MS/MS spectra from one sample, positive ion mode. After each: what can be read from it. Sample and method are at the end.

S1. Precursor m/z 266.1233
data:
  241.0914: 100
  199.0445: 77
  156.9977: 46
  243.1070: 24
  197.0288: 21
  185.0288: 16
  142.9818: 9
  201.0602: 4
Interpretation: No annotation. It comes off at 358 s.

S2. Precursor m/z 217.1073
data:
  173.0809: 100  # C8H13O4+ loss of C2H4O
  155.0703: 87  # C8H11O3+ loss of C2H6O2
  217.1071: 68  # C10H17O5+ precursor
  111.0444: 55  # C6H7O2+
  71.0862: 18  # C5H11+
  89.0602: 13  # C4H9O2+
  57.0708: 13  # C4H9+
  129.0548: 12  # C6H9O3+ loss of C4H8O2
  101.0602: 11  # C5H9O2+
  199.0966: 10  # C10H15O4+ loss of H2O
  83.0498: 7  # C5H7O+
  105.0373: 5
Interpretation: Ion formula C10H17O5+; adduct and structure open. Confidence 0.99. It comes off at 360 s.

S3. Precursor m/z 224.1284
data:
  224.1283: 100  # C12H18NO3+ precursor
  165.0548: 48  # C9H9O3+ loss of C3H9N
  121.0651: 15  # C8H9O+
  58.0660: 10  # C3H8N+
  93.0704: 10  # C7H9+
  60.0816: 5  # C3H10N+
  66.9832: 5
  66.9812: 4
  79.0549: 4  # C6H7+
Interpretation: Ion formula C12H18NO3+; adduct and structure open. Confidence 0.99. It comes off at 368 s.

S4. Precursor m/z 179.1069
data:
  161.0962: 100  # C11H13O+ loss of H2O
  59.0500: 83  # C3H7O+
  179.1067: 73  # C11H15O2+ precursor
  119.0858: 55  # C9H11+ loss of C2H4O2
  121.0651: 30  # C8H9O+ loss of C3H6O
  133.0649: 5  # C9H9O+ loss of C2H6O
  91.0548: 5  # C7H7+ loss of C4H8O2
Interpretation: C11H15O2+; most likely C11H14O2 as [M+H]+. No structure assigned. Likely class: Organooxygen compounds. Confidence 0.96. It comes off at 375 s.
Possible structures for C11H14O2 [M+H]+ (probability): 1-[4-(2-hydroxypropan-2-yl)phenyl]ethanone, CC(=O)c1ccc(C(C)(C)O)cc1: 0.31; 1-[3-(2-hydroxypropan-2-yl)phenyl]ethanone, CC(=O)c1cccc(C(C)(C)O)c1: 0.08; none of these: 0.61

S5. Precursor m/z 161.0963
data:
  161.0962: 100  # C11H13O+ precursor
  133.0649: 49  # C9H9O+ loss of C2H4
  119.0858: 6  # C9H11+ loss of C2H2O
  133.1014: 2  # C10H13+ loss of CO
  105.0704: 2  # C8H9+ loss of C3H4O
Interpretation: Ion formula C11H13O+; adduct and structure open. Confidence 1.00. It comes off at 377 s.

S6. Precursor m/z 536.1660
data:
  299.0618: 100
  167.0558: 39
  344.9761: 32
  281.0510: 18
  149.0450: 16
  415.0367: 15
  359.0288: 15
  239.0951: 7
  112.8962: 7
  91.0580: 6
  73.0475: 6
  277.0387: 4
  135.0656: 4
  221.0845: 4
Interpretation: Unknown. It comes off at 378 s.

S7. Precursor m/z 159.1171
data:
  159.1170: 100  # C12H15+ precursor
  131.0858: 45  # C10H11+ loss of C2H4
  117.0702: 25  # C9H9+ loss of C3H6
  119.0859: 7  # C9H11+ loss of C3H4
  99.0445: 4
  91.0548: 3  # C7H7+ loss of C5H8
  116.9665: 3
  114.0667: 3
  131.1181: 2
  72.0452: 2
  105.0705: 2  # C8H9+ loss of C4H6
Interpretation: Ion formula C12H15+; adduct and structure open. Confidence 1.00. It comes off at 389 s.

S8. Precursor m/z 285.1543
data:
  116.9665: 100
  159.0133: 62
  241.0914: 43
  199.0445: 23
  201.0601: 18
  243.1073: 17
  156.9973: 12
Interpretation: Unassigned. It comes off at 394 s.

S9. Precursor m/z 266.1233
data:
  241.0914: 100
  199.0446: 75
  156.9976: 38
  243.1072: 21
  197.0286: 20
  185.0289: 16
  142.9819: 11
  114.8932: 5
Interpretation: Unassigned. It comes off at 396 s.

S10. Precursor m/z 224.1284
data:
  224.1282: 100  # C12H18NO3+ precursor
  165.0548: 46  # C9H9O3+ loss of C3H9N
  121.0651: 11  # C8H9O+
  58.0660: 9  # C3H8N+
  93.0704: 9  # C7H9+
  60.0816: 7  # C3H10N+
  79.0549: 3  # C6H7+
Interpretation: Ion formula C12H18NO3+; adduct and structure open. Confidence 0.99. It comes off at 401 s.

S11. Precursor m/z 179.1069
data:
  161.0963: 100  # C11H13O+ loss of H2O
  59.0500: 90  # C3H7O+
  179.1068: 69  # C11H15O2+ precursor
  119.0859: 55  # C9H11+ loss of C2H4O2
  121.0651: 31  # C8H9O+ loss of C3H6O
  133.0649: 5  # C9H9O+ loss of C2H6O
  91.0548: 5  # C7H7+ loss of C4H8O2
Interpretation: C11H15O2+; most likely C11H14O2 as [M+H]+. No structure assigned. Confidence 0.96. It comes off at 407 s.
Possible structures for C11H14O2 [M+H]+ (probability): 1-[4-(2-hydroxypropan-2-yl)phenyl]ethanone, CC(=O)c1ccc(C(C)(C)O)cc1: 0.31; 1-[3-(2-hydroxypropan-2-yl)phenyl]ethanone, CC(=O)c1cccc(C(C)(C)O)c1: 0.08; none of these: 0.61

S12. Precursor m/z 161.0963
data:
  161.0963: 100  # C11H13O+ precursor
  133.0650: 52  # C9H9O+ loss of C2H4
  119.0859: 6  # C9H11+ loss of C2H2O
  105.0704: 3  # C8H9+ loss of C3H4O
  91.0548: 2  # C7H7+ loss of C4H6O
Interpretation: Ion formula C11H13O+; adduct and structure open. Confidence 1.00. It comes off at 409 s.

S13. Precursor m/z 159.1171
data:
  159.1170: 100  # C12H15+ precursor
  131.0858: 50  # C10H11+ loss of C2H4
  117.0703: 27  # C9H9+ loss of C3H6
  119.0858: 8  # C9H11+ loss of C3H4
  91.0549: 6  # C7H7+ loss of C5H8
  131.1182: 3
  114.0665: 2
  116.9665: 2
Interpretation: Ion formula C12H15+; adduct and structure open. Confidence 1.00. It comes off at 422 s.

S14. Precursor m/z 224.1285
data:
  224.1283: 100  # C12H18NO3+ precursor
  165.0548: 43  # C9H9O3+ loss of C3H9N
  121.0652: 14  # C8H9O+
  89.0603: 13
  58.0660: 11  # C3H8N+
  93.0704: 10  # C7H9+
  67.0751: 8
  60.0816: 7  # C3H10N+
  151.0966: 5
  133.0860: 3
  101.0966: 3  # C6H13O+
Interpretation: Ion formula C12H18NO3+; adduct and structure open. Confidence 1.00. It comes off at 433 s.

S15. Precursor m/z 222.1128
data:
  222.1127: 100  # C12H16NO3+ precursor
  178.1229: 59  # C11H16NO+ loss of CO2
  119.0495: 35  # C8H7O+
  58.0660: 28  # C3H8N+
  163.0391: 13  # C9H7O3+ loss of C3H9N
  163.0756: 7  # C10H11O2+ loss of C2H5NO
  91.0549: 3  # C7H7+
  135.0442: 3  # C8H7O2+ loss of C4H9NO
Interpretation: Ion formula C12H16NO3+; adduct and structure open. Confidence 1.00. It comes off at 433 s.
Possible structures for C12H16NO3 [M]+ (probability): C[N+](C)(C)CC(=O)c1ccc(C(=O)O)cc1 (in silico): 0.09; C[N+](C)(C)C(C(=O)O)C(=O)c1ccccc1 (in silico): 0.07; none of these: 0.84

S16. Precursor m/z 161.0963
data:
  161.0963: 100  # C11H13O+ precursor
  133.0650: 48  # C9H9O+ loss of C2H4
  119.0859: 7  # C9H11+ loss of C2H2O
  105.0703: 3  # C8H9+ loss of C3H4O
  133.1015: 2  # C10H13+ loss of CO
  91.0548: 2  # C7H7+ loss of C4H6O
Interpretation: Ion formula C11H13O+; adduct and structure open. Confidence 1.00. It comes off at 442 s.

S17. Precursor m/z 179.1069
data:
  161.0963: 100  # C11H13O+ loss of H2O
  59.0500: 91  # C3H7O+
  179.1069: 69  # C11H15O2+ precursor
  119.0859: 57  # C9H11+ loss of C2H4O2
  121.0652: 34  # C8H9O+ loss of C3H6O
  133.0650: 6  # C9H9O+ loss of C2H6O
  91.0548: 4  # C7H7+ loss of C4H8O2
Interpretation: C11H15O2+; most likely C11H14O2 as [M+H]+. No structure assigned. Confidence 0.96. It comes off at 448 s.
Possible structures for C11H14O2 [M+H]+ (probability): 1-[4-(2-hydroxypropan-2-yl)phenyl]ethanone, CC(=O)c1ccc(C(C)(C)O)cc1: 0.31; 1-[3-(2-hydroxypropan-2-yl)phenyl]ethanone, CC(=O)c1cccc(C(C)(C)O)c1: 0.08; none of these: 0.61

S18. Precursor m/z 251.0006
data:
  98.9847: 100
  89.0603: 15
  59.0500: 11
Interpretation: Unassigned. It comes off at 453 s.

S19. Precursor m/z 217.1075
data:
  155.0704: 100  # C8H11O3+ loss of C2H6O2
  173.0810: 92  # C8H13O4+ loss of C2H4O
  71.0862: 78  # C5H11+
  217.1074: 71  # C10H17O5+ precursor
  57.0707: 60  # C4H9+
  111.0445: 57  # C6H7O2+
  105.0373: 17
  89.0603: 15  # C4H9O2+
  101.0603: 15  # C5H9O2+
  89.0425: 11
  129.0549: 11  # C6H9O3+ loss of C4H8O2
  199.0963: 10  # C10H15O4+ loss of H2O
  83.0498: 5  # C5H7O+
Interpretation: Best ion formula, uncertain: C10H17O5+. Confidence 0.74. It comes off at 455 s.

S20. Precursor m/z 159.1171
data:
  159.1171: 100  # C12H15+ precursor
  131.0858: 46  # C10H11+ loss of C2H4
  117.0702: 29  # C9H9+ loss of C3H6
  119.0859: 8  # C9H11+ loss of C3H4
  91.0548: 5  # C7H7+ loss of C5H8
  114.0667: 3
  105.0703: 3  # C8H9+ loss of C4H6
  131.1181: 3
  67.9098: 3
Interpretation: Ion formula C12H15+; adduct and structure open. Confidence 1.00. It comes off at 455 s.

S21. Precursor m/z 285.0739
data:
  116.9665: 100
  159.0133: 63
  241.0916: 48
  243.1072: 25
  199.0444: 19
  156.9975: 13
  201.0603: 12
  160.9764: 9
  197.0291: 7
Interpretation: No confident match or formula. It comes off at 458 s.

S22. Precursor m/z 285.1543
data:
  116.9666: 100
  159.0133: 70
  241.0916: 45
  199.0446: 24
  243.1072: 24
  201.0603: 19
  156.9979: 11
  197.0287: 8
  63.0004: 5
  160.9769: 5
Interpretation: No confident match or formula. It comes off at 460 s.

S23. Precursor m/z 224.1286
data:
  224.1283: 100  # C12H18NO3+ precursor
  165.0548: 40  # C9H9O3+ loss of C3H9N
  121.0652: 13  # C8H9O+
  58.0660: 8  # C3H8N+
  93.0705: 7  # C7H9+
  60.0816: 7  # C3H10N+
  79.0550: 3  # C6H7+
Interpretation: Ion formula C12H18NO3+; adduct and structure open. Confidence 1.00. It comes off at 464 s.

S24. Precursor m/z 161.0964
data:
  161.0962: 100  # C11H13O+ precursor
  133.0650: 48  # C9H9O+ loss of C2H4
  119.0859: 7  # C9H11+ loss of C2H2O
  105.0704: 2  # C8H9+ loss of C3H4O
  91.0549: 2  # C7H7+ loss of C4H6O
  133.1015: 2  # C10H13+ loss of CO
Interpretation: Ion formula C11H13O+; adduct and structure open. Confidence 1.00. It comes off at 474 s.

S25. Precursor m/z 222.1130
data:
  222.1125: 100  # C12H16NO3+ precursor
  178.1228: 39  # C11H16NO+ loss of CO2
  58.0660: 32  # C3H8N+
  119.0496: 31  # C8H7O+
  163.0390: 9  # C9H7O3+ loss of C3H9N
  91.0549: 3  # C7H7+
  163.0755: 3  # C10H11O2+ loss of C2H5NO
  135.0444: 2  # C8H7O2+ loss of C4H9NO
  60.0816: 2  # C3H10N+
Interpretation: Ion formula C12H16NO3+; adduct and structure open. Confidence 1.00. It comes off at 477 s.
Possible structures for C12H16NO3 [M]+ (probability): C[N+](C)(C)CC(=O)c1ccc(C(=O)O)cc1 (in silico): 0.09; C[N+](C)(C)C(C(=O)O)C(=O)c1ccccc1 (in silico): 0.07; none of these: 0.84

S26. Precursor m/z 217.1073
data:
  155.0704: 100  # C8H11O3+ loss of C2H6O2
  173.0811: 99  # C8H13O4+ loss of C2H4O
  71.0863: 82  # C5H11+
  217.1072: 73  # C10H17O5+ precursor
  57.0708: 63  # C4H9+
  111.0445: 63  # C6H7O2+
  105.0373: 23
  129.0548: 17  # C6H9O3+ loss of C4H8O2
  89.0425: 13
  101.0602: 12  # C5H9O2+
  89.0602: 11  # C4H9O2+
  199.0964: 9  # C10H15O4+ loss of H2O
  83.0497: 6  # C5H7O+
Interpretation: Best ion formula, uncertain: C10H17O5+. Confidence 0.80. It comes off at 488 s.
Possible structures (probability): Lactone G (AA-DEG), O=C1CCCCC(=O)OCCOCCO1 as [M+H]+: 0.08; bis(2-hydroxyethyl) hexanedioate, O=C(CCCCC(=O)OCCO)OCCO as [M+H-H2O]+: 0.04; none of these: 0.88

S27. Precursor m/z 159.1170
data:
  159.1170: 100  # C12H15+ precursor
  131.0858: 51  # C10H11+ loss of C2H4
  117.0703: 29  # C9H9+ loss of C3H6
  119.0860: 6  # C9H11+ loss of C3H4
  91.0548: 6  # C7H7+ loss of C5H8
  131.1181: 4
  105.0704: 3  # C8H9+ loss of C4H6
  114.0667: 2
Interpretation: Ion formula C12H15+; adduct and structure open. Confidence 1.00. It comes off at 488 s.

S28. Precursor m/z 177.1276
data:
  177.1276: 100  # C12H17O+ precursor
  59.0500: 18  # C3H7O+
  159.1170: 11  # C12H15+ loss of H2O
  98.9847: 9
  149.0963: 3  # C10H13O+ loss of C2H4
  149.0235: 3
  131.0858: 3  # C10H11+ loss of C2H6O
  119.0859: 2  # C9H11+ loss of C3H6O
  117.0703: 1  # C9H9+ loss of C3H8O
  91.0548: 1  # C7H7+ loss of C5H10O
  162.1040: 1
Interpretation: Ion formula C12H17O+; adduct and structure open. Confidence 0.98. It comes off at 493 s.

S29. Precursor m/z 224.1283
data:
  224.1282: 100  # C12H18NO3+ precursor
  165.0547: 44  # C9H9O3+ loss of C3H9N
  121.0651: 13  # C8H9O+
  93.0705: 8  # C7H9+
  58.0660: 8  # C3H8N+
  60.0816: 6  # C3H10N+
  208.0321: 3
Interpretation: Ion formula C12H18NO3+; adduct and structure open. Confidence 1.00. It comes off at 495 s.

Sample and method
Species named by the depositors: Bathymodiolus antarcticus|1684310
Mass spectrometer: Q Exactive
Preparation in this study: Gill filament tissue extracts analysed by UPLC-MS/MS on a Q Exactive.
Material: gill filament
Project: MetaboLights MTBLS746 - GNPS Spatial metabolomics of in situ, host-microbe interactions (UPLC-MS/MS assay)
MassIVE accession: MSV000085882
